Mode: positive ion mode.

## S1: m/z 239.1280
MAIN PEAKS, 20-100%: 105.035 [C7H5O+] 163.075 [C10H11O2+] | OTHER PEAKS, 0-20%: 106.038 117.093 118.099 164.079 191.087 239.126 [C13H19O4+ (precursor)]
-> Ion C13H19O4+, likely [M+H]+ of C13H18O4; structure open. Likely class: Benzene and substituted derivatives. tR 4.1 min.
Chance of each structure for C13H18O4 [M+H]+: 1-(2-hydroxypropoxy)propan-2-yl benzoate, CC(O)COCC(C)OC(=O)c1ccccc1 (0.30); 3-(3-hydroxypropoxy)propyl benzoate, O=C(OCCCOCCCO)c1ccccc1 (0.12); 2-(2-hydroxypropoxy)propyl benzoate, CC(O)COC(C)COC(=O)c1ccccc1 (0.06); 1-(1-hydroxypropan-2-yloxy)propan-2-yl benzoate, CC(CO)OCC(C)OC(=O)c1ccccc1 (0.06); 2-(1-hydroxypropan-2-yloxy)propyl benzoate, CC(CO)OC(C)COC(=O)c1ccccc1 (0.03); none of these (0.43)

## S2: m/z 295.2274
MAIN PEAKS, 20-100%: 277.216 [C18H29O2+] 295.227 [C18H31O3+ (precursor)] | OTHER PEAKS, 0-20%: 99.081 [C6H11O+] 151.112 [C10H15O+] 165.127 [C11H17O+] 179.144 189.113 241.194 [C18H25+] 259.206 [C18H27O+] 278.220
-> Ion formula C18H31O3+; adduct and structure open. Likely class: Fatty Acyls. tR 4.2 min.

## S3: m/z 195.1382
MAIN PEAKS, 20-100%: 149.132 [C11H17+] 195.138 [C12H19O2+ (precursor)] | OTHER PEAKS, 0-20%: 93.069 [C7H9+] 95.085 [C7H11+] 107.084 [C8H11+] 111.082 121.101 [C9H13+] 133.100 [C10H13+] 159.118 177.127 [C12H17O+]
-> Ion formula C12H19O2+; adduct and structure open. tR 4.2 min.

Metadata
MS platform: maXis
Run type: blank
Study: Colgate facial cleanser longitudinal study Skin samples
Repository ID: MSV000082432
